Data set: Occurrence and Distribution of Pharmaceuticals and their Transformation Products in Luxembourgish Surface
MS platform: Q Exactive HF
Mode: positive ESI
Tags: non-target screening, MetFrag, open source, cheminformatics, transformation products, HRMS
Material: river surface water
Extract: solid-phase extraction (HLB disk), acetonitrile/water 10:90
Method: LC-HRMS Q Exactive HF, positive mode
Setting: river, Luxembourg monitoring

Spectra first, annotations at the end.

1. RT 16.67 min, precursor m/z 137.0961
137.0963/999 precursor
122.0728/35
119.0857/63 C9H11+ (loss of H2O)
109.1014/361 C8H13+ (loss of CO)
109.0650/55 C7H9O+ (loss of C2H4)
107.0857/44 C8H11+ (loss of CH2O)
95.0857/164 C7H11+ (loss of C2H2O)
95.0493/49 C6H7O+ (loss of C3H6)
93.0701/47 C7H9+ (loss of C2H4O)
91.0543/41 C7H7+ (loss of C2H6O)
81.0700/125 C6H9+ (loss of C3H4O)
79.0544/18 C6H7+ (loss of C3H6O)
69.0700/38 C5H9+ (loss of C4H4O)
67.0544/319 C5H7+ (loss of C4H6O)
55.0545/33 C4H7+ (loss of C5H6O)
2. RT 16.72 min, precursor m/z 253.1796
253.1796/760 precursor
235.1693/297 C15H23O2+ (loss of H2O)
193.1588/198 C13H21O+ (loss of C2H4O2)
177.1276/594 C12H17O+ (loss of C3H8O2)
175.1484/240 C13H19+ (loss of C2H6O3)
159.1168/319 C12H15+ (loss of C3H10O3)
149.1328/999 C11H17+
137.0964/303 C9H13O+
133.1014/190 C10H13+
123.1169/199 C9H15+
123.0807/287 C8H11O+
121.1013/448 C9H13+
119.0857/189 C9H11+
113.0601/222 C6H9O2+
111.1171/202 C8H15+
111.0808/180 C7H11O+
109.1014/630 C8H13+
107.0857/222 C8H11+
97.0650/196 C6H9O+
95.0858/253 C7H11+
83.0857/206 C6H11+
69.0700/347 C5H9+
3. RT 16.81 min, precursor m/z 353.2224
353.2234/999 precursor
270.1855/148 C18H24NO+ (loss of C4H5NO)
268.1699/518 C18H22NO+ (loss of C4H7NO)
223.1443/41 C12H19N2O2+
209.1285/18
185.1329/36 C14H17+
183.1172/258 C14H15+
159.1171/16
157.1017/18
140.1071/49 C8H14NO+
138.0916/455 C8H12NO+
131.0858/453 C10H11+
129.0704/25 C10H9+
126.0915/247 C7H12NO+
124.0760/177 C7H10NO+
121.1016/17
112.0759/68 C6H10NO+
109.1016/17
98.0602/363 C5H8NO+
86.0602/69 C4H8NO+
4. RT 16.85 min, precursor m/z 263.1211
263.1215/999 precursor
245.1538/16
217.1590/9
165.0483/228 C8H9N2S+ (loss of C6H10O)
164.0405/241 C8H8N2S+•
123.0806/18 C8H11O+
121.1014/9
109.1014/9
81.0700/12 C6H9+
5. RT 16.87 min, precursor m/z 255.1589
255.1582/88 precursor
209.0966/35
195.1383/999 C12H19O2+ (loss of C2H4O2)
193.1589/42 C13H21O+ (loss of CH2O3)
191.1432/51 C13H19O+ (loss of CH2O2 + H2O)
167.1434/51 C11H19O+ (loss of C3H4O3)
151.1483/104 C11H19+
149.1328/81 C11H17+
139.0755/236 C8H11O2+
137.0963/68 C9H13O+
135.0807/37
125.0961/31
109.1014/112 C8H13+
95.0857/33
57.0702/112 C4H9+
6. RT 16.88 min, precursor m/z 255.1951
209.0966/37
195.1383/999 C12H19O2+ (loss of C3H8O)
193.1590/44 C13H21O+ (loss of C2H6O2)
191.1434/53 C13H19O+ (loss of C2H8O2)
167.1433/57 C11H19O+ (loss of C4H8O2)
153.0912/31
151.1484/87 C11H19+
151.1119/31
149.1327/71 C11H17+
139.0756/233 C8H11O2+
137.0964/63 C9H13O+
135.0806/35
109.1014/105 C8H13+
57.0701/109 C4H9+
7. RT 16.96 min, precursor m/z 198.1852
198.1856/999 precursor
181.1590/457 C12H21O+ (loss of NH3)
163.1484/722 C12H19+ (loss of H2O + NH3)
135.1170/80 C10H15+ (loss of C2H9NO)
128.1072/107 C7H14NO+ (loss of C5H10)
125.0964/109 C8H13O+ (loss of C4H11N)
121.1014/127 C9H13+ (loss of C3H11NO)
114.0916/190 C6H12NO+ (loss of C6H12)
111.0807/152 C7H11O+ (loss of C5H13N)
109.1014/79 C8H13+ (loss of C4H11NO)
107.0858/160 C8H11+ (loss of C4H13NO)
100.0759/183 C5H10NO+ (loss of C7H14)
97.1014/348 C7H13+
97.0651/123 C6H9O+
95.0857/120 C7H11+
93.0702/82 C7H9+
85.0650/86 C5H9O+
83.0857/533 C6H11+
81.0700/166 C6H9+
69.0701/142 C5H9+
57.0702/117 C4H9+
55.0545/90 C4H7+
8. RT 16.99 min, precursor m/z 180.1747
180.1749/999 precursor
163.1483/51 C12H19+ (loss of NH3)
138.1278/14 C9H16N+ (loss of C3H6)
135.1169/16 C10H15+ (loss of C2H7N)
126.0162/12
124.1123/18 C8H14N+ (loss of C4H8)
121.1013/44 C9H13+ (loss of C3H9N)
110.0966/19 C7H12N+ (loss of C5H10)
109.1013/18 C8H13+ (loss of C4H9N)
107.0857/40 C8H11+ (loss of C4H11N)
100.1121/10 C6H14N+ (loss of C6H8)
98.0966/11 C6H12N+ (loss of C6H10)
97.1013/24 C7H13+ (loss of C5H9N)
96.0810/29 C6H10N+ (loss of C6H12)
95.0858/35 C7H11+ (loss of C5H11N)
93.0700/22 C7H9+ (loss of C5H13N)
84.0809/23 C5H10N+ (loss of C7H12)
83.0854/12 C6H11+ (loss of C6H11N)
81.0700/31 C6H9+ (loss of C6H13N)
79.0543/11 C6H7+
67.0544/57 C5H7+
55.0545/19 C4H7+
9. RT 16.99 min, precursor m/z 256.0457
256.0462/729 precursor
213.9993/149 C8H8NO2S2+ (loss of C3H6)
199.9837/187 C7H6NO2S2+ (loss of C4H8)
196.1416/37
181.9730/999 C7H4NOS2+ (loss of C4H10O)
136.0218/140 C7H6NS+
57.0701/80 C4H9+
10. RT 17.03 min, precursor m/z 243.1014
243.1019/101 precursor
215.1068/303 C14H15O2+ (loss of CO)
197.0968/125 C14H13O+ (loss of CH2O2)
187.1119/70 C13H15O+ (loss of C2O2)
180.0632/83
173.0599/68 C11H9O2+ (loss of C4H6O)
171.1169/105 C13H15+ (loss of C2O3)
169.1013/78 C13H13+ (loss of C2H2O3)
143.0857/46 C11H11+
105.0336/999 C7H5O+
11. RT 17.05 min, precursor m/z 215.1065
215.1070/515 precursor
197.0964/663 C14H13O+ (loss of H2O)
187.1120/340 C13H15O+ (loss of CO)
179.0858/65 C14H11+ (loss of 2 H2O)
173.0963/32
173.0601/39
171.1170/499 C13H15+ (loss of CO2)
169.1014/999 C13H13+ (loss of CH2O2)
159.1170/31
155.0704/703
154.0780/47
145.1013/36
143.0857/346 C11H11+ (loss of C3H4O2)
141.0700/63 C11H9+ (loss of C3H6O2)
137.0598/57 C8H9O2+ (loss of C6H6)
137.0235/90
129.0700/131 C10H9+ (loss of C4H6O2)
109.0649/60 C7H9O+
105.0337/583 C7H5O+
93.0701/86 C7H9+
91.0544/129 C7H7+
81.0700/38
12. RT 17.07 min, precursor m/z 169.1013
169.1013/999 precursor
167.0857/23
155.0705/105
154.0779/324 C12H10+•
153.0699/19 C12H9+ (loss of CH4)
151.1483/11
141.0700/332 C11H9+ (loss of C2H4)
137.0598/11
136.9897/32
129.0700/27 C10H9+ (loss of C3H4)
128.0621/26
127.0755/10
123.0806/26
122.9740/20
118.9792/28
109.1014/67
109.0649/46
104.9636/41
95.0857/39
91.0544/27 C7H7+ (loss of C6H6)
81.0700/31 C6H9+ (loss of C7H4)
69.0700/18 C5H9+
13. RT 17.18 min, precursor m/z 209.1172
209.1174/86 precursor
191.1069/222 C12H15O2+ (loss of H2O)
163.0755/564 C10H11O2+ (loss of C2H6O)
145.0650/160 C10H9O+ (loss of C2H8O2)
135.0806/999 C9H11O+ (loss of C3H6O2)
121.0649/49 C8H9O+ (loss of C4H8O2)
119.0857/97 C9H11+ (loss of C3H6O3)
117.0700/611 C9H9+ (loss of C3H8O3)
107.0857/96 C8H11+
14. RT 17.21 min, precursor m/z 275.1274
275.1260/236 precursor
257.1905/210
229.0862/232 C14H13O3+ (loss of C2H6O)
201.0912/398 C13H13O2+ (loss of C3H6O2)
183.0809/166 C13H11O+ (loss of C3H8O3)
163.1120/170 C11H15O+
159.1171/161 C12H15+
157.1014/204 C12H13+
149.0963/172 C10H13O+
147.1171/206 C11H15+
145.1014/149 C11H13+
133.1013/253 C10H13+
119.0856/168 C9H11+
109.1014/148 C8H13+
107.0857/152 C8H11+
105.0701/147 C8H9+
105.0337/999 C7H5O+
95.0857/142 C7H11+
81.0700/147 C6H9+
71.0857/155 C5H11+
60.0810/389
57.0702/230 C4H9+
15. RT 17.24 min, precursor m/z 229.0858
229.0861/363 precursor
211.0756/48 C14H11O2+ (loss of H2O)
201.0912/546 C13H13O2+ (loss of CO)
183.0806/470 C13H11O+ (loss of CH2O2)
173.0963/145 C12H13O+ (loss of C2O2)
169.1013/35
159.0442/824 C10H7O2+ (loss of C4H6O)
157.1013/613 C12H13+ (loss of C2O3)
155.0857/688 C12H11+ (loss of C2H2O3)
129.0700/174 C10H9+
123.0441/118 C7H7O2+
105.0336/999 C7H5O+
91.0543/46 C7H7+
69.0336/126 C4H5O+
16. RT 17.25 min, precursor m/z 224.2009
224.2012/834 precursor
207.1746/607 C14H23O+ (loss of NH3)
189.1641/999 C14H21+ (loss of H2O + NH3)
165.1641/264 C12H21+ (loss of C2H5NO)
163.1483/134 C12H19+ (loss of C2H7NO)
161.1326/112 C12H17+ (loss of C2H9NO)
147.1170/165 C11H15+ (loss of C3H11NO)
133.1014/315
128.1072/110 C7H14NO+ (loss of C7H12)
123.1170/365 C9H15+
121.1015/113 C9H13+
119.0858/159 C9H11+
114.0916/129 C6H12NO+
109.1014/560 C8H13+
107.0858/164 C8H11+
97.1014/122 C7H13+
95.0857/468 C7H11+
83.0856/183 C6H11+
81.0700/352 C6H9+
69.0700/274 C5H9+
67.0544/233 C5H7+
55.0545/118 C4H7+
17. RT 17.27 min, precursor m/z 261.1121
243.2112/741
243.1745/413
243.1382/382
229.0863/549 C14H13O3+ (loss of CH4O)
201.0915/999 C13H13O2+ (loss of C2H4O2)
183.0807/433 C13H11O+ (loss of C2H6O3)
173.1327/409 C13H17+ (loss of C2O4)
159.1172/523 C12H15+
159.0446/389 C10H7O2+
157.1015/645 C12H13+
155.0857/587 C12H11+
149.1329/576
145.1014/379 C11H13+
135.1169/792
133.1015/450 C10H13+
121.1014/865 C9H13+
109.1014/452 C8H13+
107.0856/644 C8H11+
105.0337/908 C7H5O+
95.0857/450 C7H11+
93.0701/667 C7H9+
81.0700/528 C6H9+
18. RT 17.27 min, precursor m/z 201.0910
201.0913/471 precursor
183.0807/578 C13H11O+ (loss of H2O)
173.0963/157 C12H13O+ (loss of CO)
159.1169/50
159.0806/55 C11H11O+ (loss of C2H2O)
159.0441/40 C10H7O2+ (loss of C3H6)
157.1014/239 C12H13+ (loss of CO2)
155.0857/999 C12H11+ (loss of CH2O2)
145.1013/69 C11H13+ (loss of C2O2)
142.0779/42
141.0548/136
129.0700/230 C10H9+ (loss of C3H4O2)
105.0336/142 C7H5O+ (loss of C6H8O)
95.0493/33
91.0543/72 C7H7+
79.0544/39
19. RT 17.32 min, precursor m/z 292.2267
292.2271/315 precursor
275.2007/891 C18H27O2+ (loss of NH3)
257.1901/202 C18H25O+ (loss of H2O + NH3)
191.1433/277 C13H19O+
177.1277/169 C12H17O+
175.1120/195 C12H15O+
173.1328/268 C13H17+
165.1276/152 C11H17O+
163.1120/376 C11H15O+
151.1120/157 C10H15O+
149.0963/148 C10H13O+
145.1014/181 C11H13+
137.0963/999 C9H13O+
135.1170/144 C10H15+
133.1014/234 C10H13+
109.1014/208 C8H13+
107.0857/182 C8H11+
95.0857/171 C7H11+
93.0701/196 C7H9+
85.0650/356 C5H9O+
81.0701/218 C6H9+
57.0702/282 C4H9+
20. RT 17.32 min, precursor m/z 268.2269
268.2272/226 precursor
251.2008/724 C16H27O2+ (loss of NH3)
250.1522/303
233.1902/415 C16H25O+ (loss of H2O + NH3)
215.1799/230 C16H23+ (loss of 2 H2O + NH3)
149.1327/228 C11H17+
141.0914/206 C8H13O2+
139.1120/229 C9H15O+
135.1170/447 C10H15+
123.1172/214 C9H15+
121.1014/446 C9H13+
113.0963/553 C7H13O+
109.1013/476 C8H13+
107.0856/247 C8H11+
99.0806/999 C6H11O+
95.0857/735 C7H11+
85.1013/289 C6H13+
83.0857/233 C6H11+
81.0701/440 C6H9+
71.0856/578 C5H11+
67.0544/272 C5H7+
57.0701/203 C4H9+
21. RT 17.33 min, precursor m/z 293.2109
293.2109/404 precursor
276.2041/130
275.2007/196 C18H27O2+ (loss of H2O)
191.1433/95 C13H19O+
177.1274/83 C12H17O+
163.1120/122 C11H15O+
151.1119/130 C10H15O+
137.0963/999 C9H13O+
133.1014/155 C10H13+
131.0858/70 C10H11+
125.0963/69 C8H13O+
123.0807/71 C8H11O+
121.1014/74 C9H13+
109.1013/153 C8H13+
107.0857/109 C8H11+
95.0857/110 C7H11+
95.0493/146 C6H7O+
93.0701/83 C7H9+
85.0650/194 C5H9O+
81.0701/129 C6H9+
67.0544/96 C5H7+
57.0702/185 C4H9+
22. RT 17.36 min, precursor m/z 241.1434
241.1424/36 precursor
213.1277/117
209.1177/54 C12H17O3+ (loss of CH4O)
195.1018/38
191.1069/72 C12H15O2+ (loss of CH6O2)
185.1329/55
181.1226/217 C11H17O2+ (loss of C2H4O2)
167.1070/104 C10H15O2+ (loss of C3H6O2)
163.0756/743 C10H11O2+ (loss of C3H10O2)
153.0914/48 C9H13O2+ (loss of C4H8O2)
149.0600/69
145.0650/31
135.0806/863 C9H11O+
121.0650/48 C8H9O+
117.0701/82 C9H9+
107.0857/999 C8H11+
93.0701/57 C7H9+
23. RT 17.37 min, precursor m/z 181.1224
181.1224/54 precursor
163.0391/49
153.0912/70 C9H13O2+ (loss of C2H4)
149.0599/67
149.0235/90
135.0806/190 C9H11O+ (loss of C2H6O)
125.0962/37
121.0649/135 C8H9O+ (loss of C3H8O)
109.1013/32
107.0857/999 C8H11+ (loss of C3H6O2)
105.0701/49 C8H9+ (loss of C3H8O2)
93.0701/89 C7H9+ (loss of C4H8O2)
79.0543/42 C6H7+
24. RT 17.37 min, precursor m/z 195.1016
195.1017/122 precursor
177.0912/57 C11H13O2+ (loss of H2O)
167.0704/36 C9H11O3+ (loss of C2H4)
163.0755/222 C10H11O2+ (loss of CH4O)
149.0599/216 C9H9O2+ (loss of C2H6O)
145.0649/40
139.0754/45 C8H11O2+ (loss of C3H4O)
138.0662/41
135.0806/999 C9H11O+ (loss of C2H4O2)
121.0649/565 C8H9O+ (loss of C3H6O2)
117.0700/136
107.0857/97 C8H11+ (loss of C3H4O3)
105.0700/32
95.0857/43
93.0700/202
25. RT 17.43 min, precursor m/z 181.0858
181.0861/121 precursor
167.0706/30
163.0392/78
153.0912/36
149.0599/468 C9H9O2+ (loss of CH4O)
149.0235/130
139.0755/32
135.0806/75 C9H11O+ (loss of CH2O2)
121.0649/999 C8H9O+ (loss of C2H4O2)
107.0857/327 C8H11+ (loss of C2H2O3)
107.0493/48 C7H7O+ (loss of C3H6O2)
105.0701/187 C8H9+ (loss of C2H4O3)
93.0700/329 C7H9+ (loss of C3H4O3)
91.0544/38

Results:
1 (137.0961): Level 3: related to FA 9:2, with -H2O (-18.0106 Da). 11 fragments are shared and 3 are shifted. That gives C9H13O+. Likely change: water lost: an anhydro form, or an in-source dehydration ion of the same compound. The formula is firmer than the structure. Possibly an in-source product of 2.
2 (253.1796): Ion formula C15H25O3+; adduct and structure open.
3 (353.2224): Ion formula C22H29N2O2+; adduct and structure open.
4 (263.1211): Formula only (level 4): ion C14H19N2OS+; adduct uncertain.
5 (255.1589): Ion formula C14H23O4+; adduct and structure open.
6 (255.1951): Likely formula C15H26O3 ([M+H]+, ion C15H27O3+).
7 (198.1852): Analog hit: 12-Hydroxy lauric acid | O=C(O)CCCCCCCCCCCO | [M+H-H2O]+ | delta -0.9840 | +HN -O. (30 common, 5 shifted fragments) That gives C12H24NO+. Reads as O replaced by NH (such as acid to amide).
8 (180.1747): Ion formula C12H22N+; adduct and structure open. Possibly formed in the source.
9 (256.0457): Likely formula C11H13NO2S2 ([M+H]+, ion C11H14NO2S2+). Class: Benzothiazoles.
Candidates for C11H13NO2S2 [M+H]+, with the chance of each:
  2-tert-butylsulfonyl-1,3-benzothiazole, CC(C)(C)S(=O)(=O)c1nc2ccccc2s1 6%
  2-butylsulfonyl-1,3-benzothiazole, CCCCS(=O)(=O)c1nc2ccccc2s1 5%
  CCC(C)S(=O)(=O)c1nc2ccccc2s1 (in silico) 3%
  not listed 86%
10 (243.1014): Ion formula C15H15O3+; adduct and structure open.
11 (215.1065): Ion formula C14H15O2+; adduct and structure open.
Candidates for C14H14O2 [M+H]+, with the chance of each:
  4-methyl-2-phenyl-3-prop-2-enyl-2H-furan-5-one, C=CCC1=C(C)C(=O)OC1c1ccccc1 7%
  3-phenyl-4,5,6,7-tetrahydro-3H-2-benzofuran-1-one, O=C1OC(c2ccccc2)C2=C1CCCC2 3%
  not listed 90%
12 (169.1013): Ion formula C13H13+; adduct and structure open.
13 (209.1172): Ion formula C12H17O3+; adduct and structure open.
14 (275.1274): Ion formula C16H19O4+; adduct and structure open.
15 (229.0858): Ion formula C14H13O3+; adduct and structure open.
16 (224.2009): Ion formula C14H26NO+; adduct and structure open.
17 (261.1121): Ion formula C15H17O4+; adduct and structure open.
18 (201.0910): Ion formula C13H13O2+; adduct and structure open. Co-elutes with 15, which gives this ion as a fragment: possibly formed in the source.
19 (292.2267): Ion formula probably C18H30NO2+.
20 (268.2269): Ion formula C16H30NO2+; adduct and structure open.
21 (293.2109): Ion formula C18H29O3+; adduct and structure open.
22 (241.1434): Likely formula C13H20O4 ([M+H]+, ion C13H21O4+).
23 (181.1224): Ion formula C11H17O2+; adduct and structure open.
24 (195.1016): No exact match. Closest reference: Vanylglycol, COc1cc(C(O)CO)ccc1O ([M+H-H2O]+ 167.0703), shifted by +28.0313 (+C2H4). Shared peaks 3, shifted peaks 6. Ion formula C11H15O3+. Treat the relationship as a lead only.
25 (181.0858): Ion formula C10H13O3+; adduct and structure open.
